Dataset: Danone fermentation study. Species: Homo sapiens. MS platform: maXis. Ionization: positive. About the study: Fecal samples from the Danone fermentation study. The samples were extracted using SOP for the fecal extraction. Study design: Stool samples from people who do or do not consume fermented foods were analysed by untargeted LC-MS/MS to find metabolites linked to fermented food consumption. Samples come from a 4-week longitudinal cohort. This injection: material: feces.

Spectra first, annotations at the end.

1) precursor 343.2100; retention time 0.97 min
# +++ 33-100%
183.0993 [C8H16NaO3+], 163.0746 [C10H11O2+]
# ++ 8-33%
184.1031, 105.0335 [C7H5O+]
# + 0-8%
341.1687, 270.0846, 263.0981, 239.1291, 232.0553, 201.1049, 185.1040, 183.0621, 181.0874, 173.0644, 165.0822, 164.0827, 143.0034, 128.0355
2) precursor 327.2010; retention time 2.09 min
# +++ 33-100%
327.2011 [C14H31O8+ precursor], 177.1116 [C8H17O4+], 133.0855 [C6H13O3+], 89.0597 [C4H9O2+]
# ++ 8-33%
239.1480 [C10H23O6+], 221.1387 [C10H21O5+], 134.0885
# + 0-8%
325.1895, 309.1905, 284.1792, 283.1736 [C12H27O7+], 268.1258, 265.1718, 240.1524, 222.1409, 178.1165, 135.0924, 131.0739, 107.0684, 90.0628, 87.0451
3) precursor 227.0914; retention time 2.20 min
# +++ 33-100%
227.0916 [C11H15O5+ precursor], 181.0497 [C9H9O4+]
# ++ 8-33%
223.1064, 209.0772, 182.0525, 173.0798 [C8H13O4+], 167.1040, 155.0680, 149.0589 [C9H9O2+], 140.0434, 133.1010, 125.9895, 123.0451, 105.0356, 81.0726
# + 0-8%
215.0367, 197.0600, 185.0793, 183.0759, 182.1128, 180.9888, 138.0326
4) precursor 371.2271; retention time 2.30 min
# +++ 33-100%
371.2272 [C16H35O9+ precursor], 177.1118 [C8H17O4+], 133.0857 [C6H13O3+], 89.0596 [C4H9O2+]
# ++ 8-33%
327.2007 [C14H31O8+], 221.1381 [C10H21O5+]
# + 0-8%
353.2169, 328.2032, 309.1890, 283.1742 [C12H27O7+], 265.1644 [C12H25O6+], 239.1484, 222.1405, 195.1221, 178.1151, 175.0956, 134.0888, 131.0701, 107.0703, 90.0632, 87.0440
5) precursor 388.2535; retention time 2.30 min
# +++ 33-100%
371.2271 [C16H35O9+], 133.0857 [C6H13O3+]
# ++ 8-33%
388.2535 [C16H38NO9+ precursor], 372.2307, 205.0907, 177.1115 [C8H17O4+], 89.0594 [C4H9O2+]
# + 0-8%
373.2310, 327.2009, 283.1746, 265.1628, 239.1495, 221.1385, 178.1147, 134.0895, 90.0645
6) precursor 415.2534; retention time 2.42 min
# +++ 33-100%
415.2537 [C18H39O10+ precursor], 177.1117 [C8H17O4+], 133.0855 [C6H13O3+], 89.0595 [C4H9O2+]
# ++ 8-33%
371.2271 [C16H35O9+], 221.1381 [C10H21O5+]
# + 0-8%
397.2420 [C18H37O9+], 372.2296, 327.2010 [C14H31O8+], 309.1903 [C14H29O7+], 283.1733, 265.1634 [C12H25O6+], 239.1484 [C10H23O6+], 222.1411, 195.1233 [C8H19O5+], 178.1158, 175.0957 [C8H15O4+], 134.0891, 131.0704 [C6H11O3+], 107.0701 [C4H11O3+], 90.0632, 87.0439 [C4H7O2+]
7) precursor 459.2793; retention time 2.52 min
# +++ 33-100%
459.2798 [C20H43O11+ precursor], 177.1118 [C8H17O4+], 133.0856 [C6H13O3+], 89.0595 [C4H9O2+]
# ++ 8-33%
415.2563, 221.1378 [C10H21O5+]
# + 0-8%
443.2173, 416.2595, 371.2246, 353.2148 [C16H33O8+], 327.2008 [C14H31O8+], 309.1913 [C14H29O7+], 283.1753 [C12H27O7+], 265.1654, 222.1416, 178.1163, 175.0970 [C8H15O4+], 134.0891, 131.0703 [C6H11O3+], 107.0696 [C4H11O3+], 90.0631, 87.0443 [C4H7O2+]
8) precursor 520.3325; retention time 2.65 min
# +++ 33-100%
520.3322 [C22H50NO12+ precursor], 503.3053 [C22H47O12+], 133.0858 [C6H13O3+], 89.0596 [C4H9O2+]
# ++ 8-33%
504.3090, 271.1299, 177.1118 [C8H17O4+]
# + 0-8%
505.3097, 459.2784, 415.2539, 353.2164, 309.1887, 283.1741, 265.1636, 221.1384 [C10H21O5+], 178.1157, 175.0968 [C8H15O4+], 134.0889, 131.0700 [C6H11O3+], 103.0388, 90.0626, 87.0437 [C4H7O2+]
9) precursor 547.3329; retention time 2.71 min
# +++ 33-100%
547.3325 [C24H51O13+ precursor], 177.1118 [C8H17O4+], 133.0857 [C6H13O3+], 89.0597 [C4H9O2+]
# ++ 8-33%
309.1908 [C14H29O7+], 265.1642 [C12H25O6+], 221.1382 [C10H21O5+]
# + 0-8%
503.3054 [C22H47O12+], 459.2799 [C20H43O11+], 415.2533, 397.2432, 371.2281, 353.2165 [C16H33O8+], 327.2007 [C14H31O8+], 283.1741, 219.1238, 178.1156, 175.0964 [C8H15O4+], 134.0892, 131.0698 [C6H11O3+], 90.0631, 87.0439 [C4H7O2+]
10) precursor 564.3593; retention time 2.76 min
# +++ 33-100%
564.3594 [C24H54NO13+ precursor], 547.3330 [C24H51O13+], 133.0860 [C6H13O3+], 89.0596 [C4H9O2+]
# ++ 8-33%
548.3365, 177.1120 [C8H17O4+]
# + 0-8%
561.3139, 549.3362, 503.3028, 397.2426, 353.2198, 309.1914 [C14H29O7+], 293.1435, 265.1646 [C12H25O6+], 221.1376 [C10H21O5+], 178.1156, 175.0979, 134.0901, 131.0703 [C6H11O3+], 103.0384, 90.0627, 87.0445 [C4H7O2+]
11) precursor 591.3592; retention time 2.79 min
# +++ 33-100%
591.3593 [C26H55O14+ precursor], 177.1121 [C8H17O4+], 133.0859 [C6H13O3+], 89.0597 [C4H9O2+]
# ++ 8-33%
221.1384 [C10H21O5+]
# + 0-8%
547.3317, 503.3046, 441.2690, 397.2439, 371.2277, 353.2173, 327.2020, 315.1566, 309.1906, 283.1743, 265.1645 [C12H25O6+], 178.1159, 175.0967 [C8H15O4+], 134.0899, 131.0705 [C6H11O3+], 90.0633, 87.0439 [C4H7O2+]
12) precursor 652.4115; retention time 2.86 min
# +++ 33-100%
652.4114 [C28H62NO15+ precursor]
# ++ 8-33%
636.3876, 635.3849 [C28H59O15+], 177.1115 [C8H17O4+], 133.0858 [C6H13O3+], 89.0596 [C4H9O2+]
# + 0-8%
637.3889, 591.3588, 397.2417, 353.2167 [C16H33O8+], 337.6703, 337.1689, 337.1052, 309.1895, 265.1646, 221.1375 [C10H21O5+], 178.1163, 175.0971 [C8H15O4+], 134.0890, 131.0699 [C6H11O3+], 90.0631, 87.0435 [C4H7O2+]
13) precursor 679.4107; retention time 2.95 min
# +++ 33-100%
679.4108 [C30H63O16+ precursor], 133.0857 [C6H13O3+], 89.0593 [C4H9O2+]
# ++ 8-33%
365.1348, 221.1381 [C10H21O5+], 177.1113 [C8H17O4+]
# + 0-8%
635.3832 [C28H59O15+], 529.3179, 441.2682 [C20H41O10+], 397.2453, 371.2262 [C16H35O9+], 353.2164 [C16H33O8+], 337.1064, 327.2008 [C14H31O8+], 309.1908 [C14H29O7+], 283.1754 [C12H27O7+], 265.1664, 178.1169, 175.0948, 134.0895, 131.0689, 87.0441 [C4H7O2+]
14) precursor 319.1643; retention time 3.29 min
# +++ 33-100%
319.1646 [C17H23N2O4+ precursor], 301.1546 [C17H21N2O3+], 273.1598 [C16H21N2O2+], 194.0814 [C10H12NO3+], 166.0856 [C9H12NO2+], 148.0758 [C9H10NO+]
# ++ 8-33%
302.1563, 291.1711 [C16H23N2O3+], 177.0763, 176.0699 [C10H10NO2+], 167.0903, 149.0797, 134.0598 [C8H8NO+]
# + 0-8%
299.1356, 292.1672, 289.1557, 259.1460, 229.1336, 195.0835, 135.0681, 133.0852, 124.0754 [C7H10NO+]
15) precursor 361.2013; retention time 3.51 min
# +++ 33-100%
163.0756 [C10H11O2+]
# ++ 8-33%
359.1910, 343.1898 [C21H27O4+], 325.1503, 319.1510, 259.1338, 247.1742, 238.1071, 217.0868, 209.1301, 193.0806, 179.0013, 173.1301, 164.0853, 162.0880, 161.0990, 105.0337 [C7H5O+]
# + 0-8%
317.2052, 301.1374, 291.2003, 217.1250, 203.0832
16) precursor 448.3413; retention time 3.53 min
# +++ 33-100%
430.3314 [C27H44NO3+]
# ++ 8-33%
431.3347, 128.0704 [C6H10NO2+]
# + 0-8%
448.3427 [C27H46NO4+ precursor], 432.3362, 273.2195, 255.2101, 161.1331, 129.0736
17) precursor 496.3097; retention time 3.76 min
# +++ 33-100%
496.3089 [C27H46NO5S+ precursor]
# ++ 8-33%
416.3501 [C27H46NO2+], 399.3481, 398.3428 [C27H44NO+], 380.3316, 161.1318 [C12H17+]
# + 0-8%
494.3250, 493.2796, 478.2688, 381.3290, 353.1817, 255.2085, 199.1460, 189.1026, 159.1158 [C12H15+], 157.1028, 150.0665, 149.0595 [C9H9O2+], 147.1155, 133.1022, 131.0874, 119.0858 [C9H11+]
18) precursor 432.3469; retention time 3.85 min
# +++ 33-100%
414.3375 [C27H44NO2+]
# ++ 8-33%
415.3407
# + 0-8%
432.3490 [C27H46NO3+ precursor], 421.7438, 416.3329, 414.2798, 414.0422, 413.3097, 395.2251, 309.1264, 295.2180, 291.1627, 245.1623, 233.0812, 199.1522, 187.1488, 183.1154, 171.1176, 151.1161, 146.0254, 141.0681, 135.1201
19) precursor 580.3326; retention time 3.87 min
# +++ 33-100%
580.3344 [C27H50NO12+ precursor], 149.0594 [C9H9O2+]
# ++ 8-33%
563.3077 [C27H47O12+], 133.0871, 89.0582
# + 0-8%
578.0934, 577.3388, 565.2847, 564.3066, 423.1121, 402.1851, 345.4151, 339.1128, 338.1031, 337.1063, 309.1822, 299.1569, 281.1345, 261.1116, 177.1108, 150.0661, 105.0340 [C7H5O+]
20) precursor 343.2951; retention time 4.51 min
# +++ 33-100%
240.2321 [C15H30NO+]
# ++ 8-33%
343.2962 [C19H39N2O3+ precursor], 241.2347, 163.0750 [C10H11O2+]
# + 0-8%
183.1751, 164.0831, 149.0550, 105.0332 [C7H5O+]
21) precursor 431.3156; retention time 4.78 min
# +++ 33-100%
413.3055 [C27H41O3+]
# ++ 8-33%
431.3158 [C27H43O4+ precursor], 429.3019, 429.2333, 414.3137 [C27H42O3+•], 410.7573, 410.2604, 401.7534, 253.1925, 239.1782 [C18H23+], 213.1634 [C16H21+], 183.1228, 173.1329 [C13H17+], 159.1195, 147.1195, 131.0862 [C10H11+]
# + 0-8%
367.2994 [C26H39O+], 268.1855, 199.1461, 171.1157 [C13H15+], 133.0635, 109.0987
22) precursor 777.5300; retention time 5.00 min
# +++ 33-100%
389.2685 [C24H37O4+], 371.2580 [C24H35O3+], 325.2527 [C23H33O+]
# ++ 8-33%
391.2822 [C24H39O4+], 390.2717, 373.2700, 372.2613, 353.2472 [C24H33O2+], 326.2560, 147.1167 [C11H15+]
# + 0-8%
355.2625 [C24H35O2+], 354.2503, 335.2368 [C24H31O+], 309.2578 [C23H33+], 307.2420 [C23H31+], 243.1380, 229.1585, 213.1638 [C16H21+], 211.1481, 199.1483 [C15H19+], 197.1323, 145.1011 [C11H13+]
23) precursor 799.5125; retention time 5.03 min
# +++ 33-100%
411.2511
# ++ 8-33%
413.2654 [C24H38NaO4+], 412.2547
# + 0-8%
799.5121 [C48H72NaO8+ precursor], 604.3878, 603.8812, 603.3810, 602.8750, 602.3746, 445.2261, 429.2600, 426.7557, 426.2539, 414.2697, 407.2988, 406.2943, 391.2839, 390.2726, 389.2681, 372.2610, 371.2591, 325.2542
24) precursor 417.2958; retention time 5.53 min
# +++ 33-100%
399.2850 [C21H39N2O5+], 312.2529 [C18H34NO3+], 106.0495 [C3H8NO3+]
# ++ 8-33%
415.2789, 400.2905, 313.2561, 284.2594, 266.2485 [C17H32NO+], 237.2206 [C16H29O+], 163.0716 [C5H11N2O4+], 145.0608 [C5H9N2O3+], 116.0340 [C4H6NO3+]
# + 0-8%
417.3008, 415.3200, 382.2731, 381.2744 [C21H37N2O4+], 312.1975, 294.2350, 219.2112, 187.0711, 117.0679, 97.0674
25) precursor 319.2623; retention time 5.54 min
# +++ 33-100%
319.2622 [C21H35O2+ precursor], 301.2520 [C21H33O+], 283.2428 [C21H31+], 257.2260 [C19H29+]
# ++ 8-33%
302.2556, 301.2137, 284.2505 [C21H32+•], 281.2425, 263.0859, 213.1676, 202.1683, 187.1502, 175.1470 [C13H19+], 165.1628 [C12H21+], 161.1300, 149.0598 [C9H9O2+], 145.0998, 135.1171 [C10H15+], 121.1022, 105.0321, 95.0820, 81.0700 [C6H9+]

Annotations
1 (343.2100): The ion is C16H32NaO6+.
2 (327.2010): The ion is C14H31O8+.
3 (227.0914): The ion is C11H15O5+.
Candidates for C11H14O5 [M+H]+, with the chance of each: COc1cc(C(=O)CCO)cc(OC)c1O 0.14 | 3-hydroxy-1-(3-hydroxy-4,5-dimethoxyphenyl)propan-1-one, COc1cc(C(=O)CCO)cc(O)c1OC 0.05 | none of these 0.81
4 (371.2271): The ion is C16H35O9+. Class: Organooxygen compounds.
5 (388.2535): [M+NH4]+ of C16H34O9: Octaethylene glycol, OCCOCCOCCOCCOCCOCCOCCOCCO. Class: Organooxygen compounds.
Candidates for C16H34O9 [M+NH4]+, with the chance of each: Octaethylene glycol, OCCOCCOCCOCCOCCOCCOCCOCCO 0.91 | none of these 0.09
6 (415.2534): Nonaethylene glycol, C18H38O10, [M+H]+, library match (level 2). SMILES OCCOCCOCCOCCOCCOCCOCCOCCOCCO. Class: Organic oxygen compounds > Organooxygen compounds.
7 (459.2793): decaethylene glycol, C20H42O11, [M+H]+, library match (level 2). SMILES C(COCCOCCOCCOCCOCCOCCOCCOCCO)OCCO
8 (520.3325): C22H46O12, [M+NH4]+: undecaethylene glycol or an isomer (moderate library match). C(COCCOCCO)OCCOCCOCCOCCOCCOCCOCCOCCO
9 (547.3329): The ion is C24H51O13+. Class: Organooxygen compounds.
10 (564.3593): Formula C24H50O13, ion [M+NH4]+. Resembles dodecaethylene glycol (OCCOCCOCCOCCOCCOCCOCCOCCOCCOCCOCCOCCO) but not peak for peak; possibly an isomer.
11 (591.3592): Level 3: C26H54O14 | [M+H]+ | HO-PEG13-OH or isomer | OCCOCCOCCOCCOCCOCCOCCOCCOCCOCCOCCOCCOCCO
12 (652.4115): Formula C28H58O15, ion [M+NH4]+. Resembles HO-PEG14-OH (OCCOCCOCCOCCOCCOCCOCCOCCOCCOCCOCCOCCOCCOCCO) but not peak for peak; possibly an isomer.
13 (679.4107): The ion is C30H63O16+. Class: Organooxygen compounds.
14 (319.1643): C17H23N2O4+; most likely C17H22N2O4 as [M+H]+. No structure assigned.
15 (361.2013): The ion is C21H29O5+.
16 (448.3413): The ion is C27H46NO4+. Class: Steroids and steroid derivatives.
17 (496.3097): The ion is C27H46NO5S+. Class: Steroids and steroid derivatives.
18 (432.3469): The ion is C27H46NO3+.
19 (580.3326): The ion is C27H50NO12+.
20 (343.2951): The ion is C19H39N2O3+. Class: Carboxylic acids and derivatives.
21 (431.3156): The ion is C27H43O4+.
22 (777.5300): The ion is C48H73O8+. Class: Steroids and steroid derivatives.
23 (799.5125): The ion is C48H72NaO8+. Class: Steroids and steroid derivatives.
24 (417.2958): C21H41N2O6+; most likely C21H40N2O6 as [M+H]+. No structure assigned.
Candidates for C21H40N2O6 [M+H]+, with the chance of each: CCCCCCCCCCCCCC(O)CC(=O)NCC(=O)NC(CO)C(=O)O (in silico) 0.20 | CC(C)CCCCCCCCCCC(O)CC(=O)NCC(=O)NC(CO)C(=O)O (in silico) 0.04 | none of these 0.76
25 (319.2623): The ion is C21H35O2+.
Candidates, with the chance of each: 3alpha-hydroxy-5alpha-pregnan-20-one, CC(=O)C1CCC2C3CCC4CC(O)CCC4(C)C3CCC12C as [M+H]+ 0.30 | Pregnanetriol, CC(O)C1(O)CCC2C3CCC4CC(O)CCC4(C)C3CCC21C as [M+H-H2O]+ 0.10 | 5alpha-pregnan-20beta-ol-3-one, CC(O)C1CCC2C3CCC4CC(=O)CCC4(C)C3CCC12C as [M+H]+ 0.08 | none of these 0.52
